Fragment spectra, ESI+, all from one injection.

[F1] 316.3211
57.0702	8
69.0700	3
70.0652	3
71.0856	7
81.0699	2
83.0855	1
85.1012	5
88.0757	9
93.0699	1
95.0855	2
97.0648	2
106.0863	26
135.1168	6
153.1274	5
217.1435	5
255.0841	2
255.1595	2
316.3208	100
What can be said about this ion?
Composition C19H42NO2+; not identified further. It comes off at 352 s.
Peak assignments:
  m/z 57.0702 C4H9+
  m/z 69.0700 C5H9+
  m/z 71.0856 C5H11+
  m/z 81.0699 C6H9+
  m/z 83.0855 C6H11+
  m/z 85.1012 C6H13+
  m/z 93.0699 C7H9+
  m/z 95.0855 C7H11+
  m/z 97.0648 C6H9O+
  m/z 135.1168 C10H15+
  m/z 153.1274 C10H17O+
  m/z 316.3208 C19H42NO2+ (precursor)

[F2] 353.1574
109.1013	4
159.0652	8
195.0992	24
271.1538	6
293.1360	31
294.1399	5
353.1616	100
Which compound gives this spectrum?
Likely formula C16H26O7 ([M+Na]+, ion C16H26NaO7+). Likely class: Glycerolipids. It comes off at 339 s.
Peak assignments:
  m/z 109.1013 C8H13+
  m/z 159.0652 C7H11O4+
  m/z 195.0992 C9H16NaO3+
  m/z 271.1538 C14H23O5+ (C2H3NaO2 lost)
  m/z 293.1360 C14H22NaO5+ (C2H4O2 lost)

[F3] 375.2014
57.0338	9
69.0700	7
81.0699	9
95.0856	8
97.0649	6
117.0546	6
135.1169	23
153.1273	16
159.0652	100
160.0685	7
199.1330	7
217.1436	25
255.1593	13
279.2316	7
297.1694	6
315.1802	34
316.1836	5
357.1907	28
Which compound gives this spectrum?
Composition C18H31O8+; not identified further. Likely class: Glycerolipids. It comes off at 352 s.
Peak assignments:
  m/z 57.0338 C3H5O+
  m/z 69.0700 C5H9+
  m/z 81.0699 C6H9+
  m/z 95.0856 C7H11+
  m/z 97.0649 C6H9O+
  m/z 117.0546 C5H9O3+
  m/z 135.1169 C10H15+
  m/z 153.1273 C10H17O+
  m/z 159.0652 C7H11O4+
  m/z 199.1330 C11H19O3+
  m/z 217.1436 C11H21O4+
  m/z 255.1593 C14H23O4+
  m/z 297.1694 C16H25O5+ (C2H6O3 lost)
  m/z 315.1802 C16H27O6+ (C2H4O2 lost)
  m/z 357.1907 C18H29O7+ (H2O lost)

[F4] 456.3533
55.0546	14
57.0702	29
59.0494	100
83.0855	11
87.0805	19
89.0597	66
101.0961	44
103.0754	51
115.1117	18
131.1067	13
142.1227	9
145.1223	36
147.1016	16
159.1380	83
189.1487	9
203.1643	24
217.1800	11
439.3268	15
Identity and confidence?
Likely formula C22H46O8 ([M+NH4]+, ion C22H50NO8+). Likely class: Organooxygen compounds. It comes off at 341 s.
Peak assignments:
  m/z 55.0546 C4H7+
  m/z 57.0702 C4H9+
  m/z 59.0494 C3H7O+
  m/z 83.0855 C6H11+
  m/z 87.0805 C5H11O+
  m/z 89.0597 C4H9O2+
  m/z 101.0961 C6H13O+
  m/z 103.0754 C5H11O2+
  m/z 115.1117 C7H15O+
  m/z 131.1067 C7H15O2+
  m/z 145.1223 C8H17O2+
  m/z 147.1016 C7H15O3+
  m/z 159.1380 C9H19O2+
  m/z 189.1487 C10H21O3+
  m/z 203.1643 C11H23O3+
  m/z 217.1800 C12H25O3+
  m/z 439.3268 C22H47O8+ (NH3 lost)

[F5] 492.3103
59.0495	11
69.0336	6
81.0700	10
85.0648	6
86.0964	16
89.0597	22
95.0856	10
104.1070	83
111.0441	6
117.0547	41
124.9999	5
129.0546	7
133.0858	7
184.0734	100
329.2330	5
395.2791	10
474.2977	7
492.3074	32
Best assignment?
LPC 16:2, C24H46NO7P, [M+H]+; lysophosphatidylcholine by its class-specific fragments. It comes off at 355 s.
Peak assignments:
  m/z 59.0495 C3H7O+
  m/z 69.0336 C4H5O+
  m/z 81.0700 C6H9+
  m/z 85.0648 C5H9O+
  m/z 86.0964 C5H12N+
  m/z 95.0856 C7H11+
  m/z 104.1070 C5H14NO+
  m/z 111.0441 C6H7O2+
  m/z 117.0547 C5H9O3+
  m/z 124.9999 C2H6O4P+
  m/z 129.0546 C6H9O3+
  m/z 184.0734 C5H15NO4P+
  m/z 474.2977 C24H45NO6P+ (H2O lost)
  m/z 492.3074 C24H47NO7P+ (precursor)

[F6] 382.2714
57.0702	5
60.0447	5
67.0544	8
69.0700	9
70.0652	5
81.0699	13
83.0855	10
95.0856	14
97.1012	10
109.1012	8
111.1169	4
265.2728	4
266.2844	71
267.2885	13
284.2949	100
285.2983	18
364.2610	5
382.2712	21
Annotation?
Level 3: C18H40NO5P | [M+H]+ | SPBP 18:0;O2 or isomer. The places of the oxygens and of any double bond are not determined. Belongs to sphingoid base phosphate. It comes off at 363 s.
Peak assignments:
  m/z 60.0447 C2H6NO+
  m/z 81.0699 C6H9+
  m/z 95.0856 C7H11+
  m/z 111.1169 C8H15+
  m/z 284.2949 C18H38NO+ (H3PO4 lost)
  m/z 364.2610 C18H39NO4P+ (H2O lost)
  m/z 382.2712 C18H41NO5P+ (precursor)

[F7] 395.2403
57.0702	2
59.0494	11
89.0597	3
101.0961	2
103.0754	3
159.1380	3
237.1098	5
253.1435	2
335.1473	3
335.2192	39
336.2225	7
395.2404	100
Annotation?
Likely formula C20H36O6 ([M+Na]+, ion C20H36NaO6+). It comes off at 342 s.
Peak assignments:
  m/z 57.0702 C4H9+
  m/z 59.0494 C3H7O+
  m/z 89.0597 C4H9O2+
  m/z 101.0961 C6H13O+
  m/z 103.0754 C5H11O2+
  m/z 159.1380 C9H19O2+
  m/z 237.1098 C11H18NaO4+
  m/z 253.1435 C14H21O4+
  m/z 335.2192 C18H32NaO4+ (C2H4O2 lost)
  m/z 395.2404 C20H36NaO6+ (precursor)

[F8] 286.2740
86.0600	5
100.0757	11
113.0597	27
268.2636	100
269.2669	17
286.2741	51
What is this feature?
Likely formula C17H35NO2 ([M+H]+, ion C17H36NO2+). It comes off at 340 s.
Peak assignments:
  m/z 86.0600 C4H8NO+
  m/z 100.0757 C5H10NO+
  m/z 113.0597 C6H9O2+
  m/z 268.2636 C17H34NO+ (H2O lost)
  m/z 286.2741 C17H36NO2+ (precursor)

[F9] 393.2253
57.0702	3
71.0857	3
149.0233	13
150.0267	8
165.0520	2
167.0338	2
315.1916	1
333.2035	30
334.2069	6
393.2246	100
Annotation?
Likely formula C20H34O6 ([M+Na]+, ion C20H34NaO6+). It comes off at 377 s.
Peak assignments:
  m/z 57.0702 C4H9+
  m/z 71.0857 C5H11+
  m/z 149.0233 C8H5O3+
  m/z 165.0520 C7H10NaO3+
  m/z 167.0338 C8H7O4+
  m/z 333.2035 C18H30NaO4+ (C2H4O2 lost)
  m/z 393.2246 C20H34NaO6+ (precursor)

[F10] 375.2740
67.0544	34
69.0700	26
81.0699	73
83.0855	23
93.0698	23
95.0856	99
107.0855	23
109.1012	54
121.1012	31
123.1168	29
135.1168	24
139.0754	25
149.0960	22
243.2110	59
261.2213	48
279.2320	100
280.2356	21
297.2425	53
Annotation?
Likely formula C20H38O6 ([M+H]+, ion C20H39O6+). Likely class: Fatty Acyls. It comes off at 348 s.
Peak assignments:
  m/z 67.0544 C5H7+
  m/z 69.0700 C5H9+
  m/z 81.0699 C6H9+
  m/z 83.0855 C6H11+
  m/z 93.0698 C7H9+
  m/z 95.0856 C7H11+
  m/z 107.0855 C8H11+
  m/z 109.1012 C8H13+
  m/z 121.1012 C9H13+
  m/z 123.1168 C9H15+
  m/z 135.1168 C10H15+
  m/z 139.0754 C8H11O2+
  m/z 149.0960 C10H13O+
  m/z 243.2110 C18H27+
  m/z 261.2213 C18H29O+
  m/z 279.2320 C18H31O2+ (C2H8O4 lost)
  m/z 297.2425 C18H33O3+ (C2H6O3 lost)

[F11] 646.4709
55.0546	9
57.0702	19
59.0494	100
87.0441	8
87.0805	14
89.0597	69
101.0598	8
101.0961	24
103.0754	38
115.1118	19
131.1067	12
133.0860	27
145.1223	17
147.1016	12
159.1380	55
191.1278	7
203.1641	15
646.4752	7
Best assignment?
Likely formula C31H64O12 ([M+NH4]+, ion C31H68NO12+). Likely class: Organooxygen compounds. It comes off at 361 s.
Peak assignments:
  m/z 55.0546 C4H7+
  m/z 57.0702 C4H9+
  m/z 59.0494 C3H7O+
  m/z 87.0441 C4H7O2+
  m/z 87.0805 C5H11O+
  m/z 89.0597 C4H9O2+
  m/z 101.0598 C5H9O2+
  m/z 101.0961 C6H13O+
  m/z 103.0754 C5H11O2+
  m/z 115.1118 C7H15O+
  m/z 131.1067 C7H15O2+
  m/z 133.0860 C6H13O3+
  m/z 145.1223 C8H17O2+
  m/z 147.1016 C7H15O3+
  m/z 159.1380 C9H19O2+
  m/z 191.1278 C9H19O4+
  m/z 203.1641 C11H23O3+
  m/z 646.4752 C31H68NO12+ (precursor)

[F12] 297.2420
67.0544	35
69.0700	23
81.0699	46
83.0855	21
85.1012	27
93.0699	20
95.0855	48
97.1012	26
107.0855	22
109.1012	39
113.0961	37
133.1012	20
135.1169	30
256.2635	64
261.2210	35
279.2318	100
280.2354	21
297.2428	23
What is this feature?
Composition C18H33O3+; not identified further. It comes off at 375 s.
Peak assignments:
  m/z 67.0544 C5H7+
  m/z 69.0700 C5H9+
  m/z 81.0699 C6H9+
  m/z 83.0855 C6H11+
  m/z 85.1012 C6H13+
  m/z 93.0699 C7H9+
  m/z 95.0855 C7H11+
  m/z 97.1012 C7H13+
  m/z 107.0855 C8H11+
  m/z 109.1012 C8H13+
  m/z 113.0961 C7H13O+
  m/z 133.1012 C10H13+
  m/z 135.1169 C10H15+
  m/z 261.2210 C18H29O+ (2 H2O lost)
  m/z 279.2318 C18H31O2+ (H2O lost)
  m/z 297.2428 C18H33O3+ (precursor)

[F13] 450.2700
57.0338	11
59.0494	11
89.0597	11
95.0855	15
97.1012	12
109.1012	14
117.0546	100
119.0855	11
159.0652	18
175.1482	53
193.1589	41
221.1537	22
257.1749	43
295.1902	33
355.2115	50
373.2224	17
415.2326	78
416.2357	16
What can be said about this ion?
Likely formula C21H36O9 ([M+NH4]+, ion C21H40NO9+). It comes off at 351 s.
Peak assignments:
  m/z 57.0338 C3H5O+
  m/z 59.0494 C3H7O+
  m/z 89.0597 C4H9O2+
  m/z 95.0855 C7H11+
  m/z 97.1012 C7H13+
  m/z 109.1012 C8H13+
  m/z 117.0546 C5H9O3+
  m/z 119.0855 C9H11+
  m/z 159.0652 C7H11O4+
  m/z 175.1482 C13H19+
  m/z 193.1589 C13H21O+
  m/z 221.1537 C14H21O2+
  m/z 257.1749 C14H25O4+
  m/z 355.2115 C19H31O6+ (C2H9NO3 lost)
  m/z 373.2224 C19H33O7+ (C2H7NO2 lost)
  m/z 415.2326 C21H35O8+ (H2O + NH3 lost)

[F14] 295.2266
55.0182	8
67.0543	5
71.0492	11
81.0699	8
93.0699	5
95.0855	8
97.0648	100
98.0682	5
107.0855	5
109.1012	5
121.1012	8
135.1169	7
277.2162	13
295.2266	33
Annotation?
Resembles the [M+H-H2O]+ spectrum of FA 18:2;O (m/z 279.2319); the precursor differs by +O. That gives C18H31O3+. Treat the relationship as a lead only. It comes off at 347 s.
Peak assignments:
  m/z 67.0543 C5H7+
  m/z 71.0492 C4H7O+
  m/z 81.0699 C6H9+
  m/z 93.0699 C7H9+
  m/z 95.0855 C7H11+
  m/z 97.0648 C6H9O+
  m/z 107.0855 C8H11+
  m/z 109.1012 C8H13+
  m/z 121.1012 C9H13+
  m/z 135.1169 C10H15+
  m/z 277.2162 C18H29O2+ (H2O lost)
  m/z 295.2266 C18H31O3+ (precursor)

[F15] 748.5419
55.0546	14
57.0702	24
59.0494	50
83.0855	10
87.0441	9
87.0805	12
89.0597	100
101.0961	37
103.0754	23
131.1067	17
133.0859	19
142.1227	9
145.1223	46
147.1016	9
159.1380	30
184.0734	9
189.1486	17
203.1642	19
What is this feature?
Likely formula C36H74O14 ([M+NH4]+, ion C36H78NO14+). Likely class: Organooxygen compounds. It comes off at 374 s.
Peak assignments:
  m/z 55.0546 C4H7+
  m/z 57.0702 C4H9+
  m/z 59.0494 C3H7O+
  m/z 83.0855 C6H11+
  m/z 87.0441 C4H7O2+
  m/z 87.0805 C5H11O+
  m/z 89.0597 C4H9O2+
  m/z 101.0961 C6H13O+
  m/z 103.0754 C5H11O2+
  m/z 131.1067 C7H15O2+
  m/z 133.0859 C6H13O3+
  m/z 145.1223 C8H17O2+
  m/z 147.1016 C7H15O3+
  m/z 159.1380 C9H19O2+
  m/z 189.1486 C10H21O3+
  m/z 203.1642 C11H23O3+

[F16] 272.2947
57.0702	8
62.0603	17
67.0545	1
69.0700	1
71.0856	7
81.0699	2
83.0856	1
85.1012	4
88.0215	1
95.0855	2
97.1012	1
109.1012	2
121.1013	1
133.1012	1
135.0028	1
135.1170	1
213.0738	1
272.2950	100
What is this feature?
Likely formula C17H37NO ([M+H]+, ion C17H38NO+). It comes off at 360 s.
Peak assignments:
  m/z 57.0702 C4H9+
  m/z 62.0603 C2H8NO+
  m/z 67.0545 C5H7+
  m/z 69.0700 C5H9+
  m/z 71.0856 C5H11+
  m/z 81.0699 C6H9+
  m/z 83.0856 C6H11+
  m/z 85.1012 C6H13+
  m/z 95.0855 C7H11+
  m/z 97.1012 C7H13+
  m/z 109.1012 C8H13+
  m/z 272.2950 C17H38NO+ (precursor)

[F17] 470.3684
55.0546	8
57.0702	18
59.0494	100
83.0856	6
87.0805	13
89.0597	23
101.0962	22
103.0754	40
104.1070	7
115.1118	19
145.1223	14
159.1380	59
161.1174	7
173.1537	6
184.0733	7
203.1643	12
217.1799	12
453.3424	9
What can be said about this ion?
Likely formula C23H48O8 ([M+NH4]+, ion C23H52NO8+). Likely class: Organooxygen compounds. It comes off at 364 s.
Ranked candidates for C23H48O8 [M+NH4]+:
  CCCCOCCCOCCOCCOCCOCCOCCOCCOCCCC (in silico) 0.08
  CCCCCOCCOCCOCCOCCOCCOCCOCCOCCCC 0.04
  not listed 0.88
Peak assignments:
  m/z 55.0546 C4H7+
  m/z 57.0702 C4H9+
  m/z 59.0494 C3H7O+
  m/z 83.0856 C6H11+
  m/z 87.0805 C5H11O+
  m/z 89.0597 C4H9O2+
  m/z 101.0962 C6H13O+
  m/z 103.0754 C5H11O2+
  m/z 115.1118 C7H15O+
  m/z 145.1223 C8H17O2+
  m/z 159.1380 C9H19O2+
  m/z 161.1174 C8H17O3+
  m/z 173.1537 C10H21O2+
  m/z 203.1643 C11H23O3+
  m/z 217.1799 C12H25O3+
  m/z 453.3424 C23H49O8+ (NH3 lost)

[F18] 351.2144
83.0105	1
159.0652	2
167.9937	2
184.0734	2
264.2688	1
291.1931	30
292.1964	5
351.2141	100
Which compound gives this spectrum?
Composition C18H32NaO5+; not identified further. Possibly formed in the source. It comes off at 374 s.
Peak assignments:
  m/z 83.0105 C2H4NaO2+
  m/z 159.0652 C7H11O4+
  m/z 291.1931 C16H28NaO3+ (C2H4O2 lost)
  m/z 351.2141 C18H32NaO5+ (precursor)

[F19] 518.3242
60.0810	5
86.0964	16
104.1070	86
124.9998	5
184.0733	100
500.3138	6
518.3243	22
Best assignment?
Level 3: LPC 18:3 | C26H48NO7P | [M+H]+. Double-bond position and branching are not determined. It comes off at 368 s.
Peak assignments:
  m/z 60.0810 C3H10N+
  m/z 86.0964 C5H12N+
  m/z 104.1070 C5H14NO+
  m/z 124.9998 C2H6O4P+
  m/z 184.0733 C5H15NO4P+
  m/z 500.3138 C26H47NO6P+ (H2O lost)
  m/z 518.3243 C26H49NO7P+ (precursor)

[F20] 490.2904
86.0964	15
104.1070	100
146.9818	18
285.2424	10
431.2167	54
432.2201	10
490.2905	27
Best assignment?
Lipid LPC 14:0 (C22H46NO7P, [M+Na]+), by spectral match. It comes off at 360 s.
Peak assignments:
  m/z 86.0964 C5H12N+
  m/z 104.1070 C5H14NO+
  m/z 146.9818 C2H5NaO4P+
  m/z 285.2424 C17H33O3+
  m/z 431.2167 C19H37NaO7P+ (C3H9N lost)
  m/z 490.2905 C22H46NNaO7P+ (precursor)

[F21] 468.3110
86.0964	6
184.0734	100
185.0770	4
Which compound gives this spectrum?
Composition C22H47NO7P+; not identified further. Likely class: Glycerophospholipids. It comes off at 354 s.
Peak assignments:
  m/z 86.0964 C5H12N+
  m/z 184.0734 C5H15NO4P+

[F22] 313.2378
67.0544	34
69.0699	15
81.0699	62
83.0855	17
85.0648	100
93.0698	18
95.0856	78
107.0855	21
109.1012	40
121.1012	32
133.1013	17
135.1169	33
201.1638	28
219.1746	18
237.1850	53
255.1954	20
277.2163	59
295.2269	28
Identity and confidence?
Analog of FA 18:2;O; mass difference +15.9949, +O. That gives C18H32O4 ([M+H]+). Treat the relationship as a lead only. It comes off at 349 s.
Peak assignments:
  m/z 67.0544 C5H7+
  m/z 69.0699 C5H9+
  m/z 81.0699 C6H9+
  m/z 83.0855 C6H11+
  m/z 85.0648 C5H9O+
  m/z 93.0698 C7H9+
  m/z 95.0856 C7H11+
  m/z 107.0855 C8H11+
  m/z 109.1012 C8H13+
  m/z 121.1012 C9H13+
  m/z 133.1013 C10H13+
  m/z 135.1169 C10H15+
  m/z 277.2163 C18H29O2+ (2 H2O lost)
  m/z 295.2269 C18H31O3+ (H2O lost)

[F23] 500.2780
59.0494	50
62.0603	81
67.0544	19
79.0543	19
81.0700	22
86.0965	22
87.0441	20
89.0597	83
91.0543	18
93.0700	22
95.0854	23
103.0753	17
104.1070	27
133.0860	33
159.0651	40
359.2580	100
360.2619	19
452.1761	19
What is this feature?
Composition C25H43NO7P+; not identified further. Likely class: Glycerophospholipids. It comes off at 369 s.
Peak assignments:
  m/z 59.0494 C3H7O+
  m/z 62.0603 C2H8NO+
  m/z 67.0544 C5H7+
  m/z 79.0543 C6H7+
  m/z 81.0700 C6H9+
  m/z 86.0965 C5H12N+
  m/z 87.0441 C4H7O2+
  m/z 91.0543 C7H7+
  m/z 93.0700 C7H9+
  m/z 95.0854 C7H11+
  m/z 103.0753 C5H11O2+
  m/z 104.1070 C5H14NO+
  m/z 159.0651 C7H11O4+
  m/z 359.2580 C23H35O3+

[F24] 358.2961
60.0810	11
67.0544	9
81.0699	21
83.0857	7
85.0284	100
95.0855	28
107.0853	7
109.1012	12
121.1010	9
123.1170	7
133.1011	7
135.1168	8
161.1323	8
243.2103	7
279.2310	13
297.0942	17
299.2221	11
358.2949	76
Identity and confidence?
Level 3: CAR 13:0 | C20H39NO4 | [M+H]+. It comes off at 346 s.
Peak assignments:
  m/z 60.0810 C3H10N+
  m/z 67.0544 C5H7+
  m/z 81.0699 C6H9+
  m/z 83.0857 C6H11+
  m/z 85.0284 C4H5O2+
  m/z 95.0855 C7H11+
  m/z 107.0853 C8H11+
  m/z 109.1012 C8H13+
  m/z 121.1010 C9H13+
  m/z 123.1170 C9H15+
  m/z 133.1011 C10H13+
  m/z 135.1168 C10H15+
  m/z 161.1323 C12H17+
  m/z 243.2103 C18H27+
  m/z 279.2310 C18H31O2+ (C2H9NO2 lost)
  m/z 299.2221 C17H31O4+ (C3H9N lost)
  m/z 358.2949 C20H40NO4+ (precursor)

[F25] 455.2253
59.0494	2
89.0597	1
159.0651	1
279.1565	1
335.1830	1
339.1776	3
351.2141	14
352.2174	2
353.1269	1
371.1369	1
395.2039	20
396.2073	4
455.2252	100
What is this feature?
Likely formula C21H36O9 ([M+Na]+, ion C21H36NaO9+). It comes off at 350 s.
Peak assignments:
  m/z 59.0494 C3H7O+
  m/z 89.0597 C4H9O2+
  m/z 159.0651 C7H11O4+
  m/z 279.1565 C14H24NaO4+
  m/z 335.1830 C17H28NaO5+
  m/z 339.1776 C16H28NaO6+
  m/z 351.2141 C18H32NaO5+
  m/z 395.2039 C19H32NaO7+ (C2H4O2 lost)
  m/z 455.2252 C21H36NaO9+ (precursor)

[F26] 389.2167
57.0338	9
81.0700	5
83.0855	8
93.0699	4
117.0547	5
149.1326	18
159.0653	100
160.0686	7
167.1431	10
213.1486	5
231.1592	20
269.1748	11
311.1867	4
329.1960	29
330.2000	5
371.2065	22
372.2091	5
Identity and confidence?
Composition C19H33O8+; not identified further. It comes off at 371 s.
Peak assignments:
  m/z 57.0338 C3H5O+
  m/z 81.0700 C6H9+
  m/z 83.0855 C6H11+
  m/z 93.0699 C7H9+
  m/z 117.0547 C5H9O3+
  m/z 149.1326 C11H17+
  m/z 159.0653 C7H11O4+
  m/z 167.1431 C11H19O+
  m/z 213.1486 C12H21O3+
  m/z 231.1592 C12H23O4+
  m/z 269.1748 C15H25O4+
  m/z 311.1867 C17H27O5+ (C2H6O3 lost)
  m/z 329.1960 C17H29O6+ (C2H4O2 lost)
  m/z 371.2065 C19H31O7+ (H2O lost)

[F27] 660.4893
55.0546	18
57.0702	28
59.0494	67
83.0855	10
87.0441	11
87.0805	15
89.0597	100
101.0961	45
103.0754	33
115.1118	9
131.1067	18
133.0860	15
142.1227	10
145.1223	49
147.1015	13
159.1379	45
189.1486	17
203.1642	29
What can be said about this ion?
Likely formula C32H66O12 ([M+NH4]+, ion C32H70NO12+). Likely class: Organooxygen compounds. It comes off at 377 s.
Peak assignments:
  m/z 55.0546 C4H7+
  m/z 57.0702 C4H9+
  m/z 59.0494 C3H7O+
  m/z 83.0855 C6H11+
  m/z 87.0441 C4H7O2+
  m/z 87.0805 C5H11O+
  m/z 89.0597 C4H9O2+
  m/z 101.0961 C6H13O+
  m/z 103.0754 C5H11O2+
  m/z 115.1118 C7H15O+
  m/z 131.1067 C7H15O2+
  m/z 133.0860 C6H13O3+
  m/z 145.1223 C8H17O2+
  m/z 147.1015 C7H15O3+
  m/z 159.1379 C9H19O2+
  m/z 189.1486 C10H21O3+
  m/z 203.1642 C11H23O3+

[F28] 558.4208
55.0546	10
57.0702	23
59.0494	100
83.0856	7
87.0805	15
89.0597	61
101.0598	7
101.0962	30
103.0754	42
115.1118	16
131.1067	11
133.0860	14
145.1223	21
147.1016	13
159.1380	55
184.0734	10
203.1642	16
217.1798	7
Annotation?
Likely formula C27H56O10 ([M+NH4]+, ion C27H60NO10+). It comes off at 361 s.
Peak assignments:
  m/z 55.0546 C4H7+
  m/z 57.0702 C4H9+
  m/z 59.0494 C3H7O+
  m/z 83.0856 C6H11+
  m/z 87.0805 C5H11O+
  m/z 89.0597 C4H9O2+
  m/z 101.0598 C5H9O2+
  m/z 101.0962 C6H13O+
  m/z 103.0754 C5H11O2+
  m/z 115.1118 C7H15O+
  m/z 131.1067 C7H15O2+
  m/z 133.0860 C6H13O3+
  m/z 145.1223 C8H17O2+
  m/z 147.1016 C7H15O3+
  m/z 159.1380 C9H19O2+
  m/z 203.1642 C11H23O3+
  m/z 217.1798 C12H25O3+

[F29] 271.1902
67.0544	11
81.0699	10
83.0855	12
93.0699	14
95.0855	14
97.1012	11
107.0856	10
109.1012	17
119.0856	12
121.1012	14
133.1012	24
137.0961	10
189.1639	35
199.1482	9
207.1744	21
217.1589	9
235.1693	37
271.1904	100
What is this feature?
Composition C15H27O4+; not identified further. Likely class: Fatty Acyls. It comes off at 344 s.
Peak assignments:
  m/z 67.0544 C5H7+
  m/z 81.0699 C6H9+
  m/z 83.0855 C6H11+
  m/z 93.0699 C7H9+
  m/z 95.0855 C7H11+
  m/z 97.1012 C7H13+
  m/z 107.0856 C8H11+
  m/z 109.1012 C8H13+
  m/z 119.0856 C9H11+
  m/z 121.1012 C9H13+
  m/z 133.1012 C10H13+
  m/z 137.0961 C9H13O+
  m/z 189.1639 C14H21+ (CH6O4 lost)
  m/z 199.1482 C15H19+ (H8O4 lost)
  m/z 207.1744 C14H23O+ (CH2O2 + H2O lost)
  m/z 217.1589 C15H21O+ (3 H2O lost)
  m/z 235.1693 C15H23O2+ (2 H2O lost)
  m/z 271.1904 C15H27O4+ (precursor)

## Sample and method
Organism: Baboon
Mass spectrometer: Q Exactive
Preparation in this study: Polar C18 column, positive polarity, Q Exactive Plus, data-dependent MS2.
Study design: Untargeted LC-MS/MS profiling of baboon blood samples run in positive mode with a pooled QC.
Material: blood
Method: Polar C18, positive polarity, Q Exactive Plus, ddMS2
Study: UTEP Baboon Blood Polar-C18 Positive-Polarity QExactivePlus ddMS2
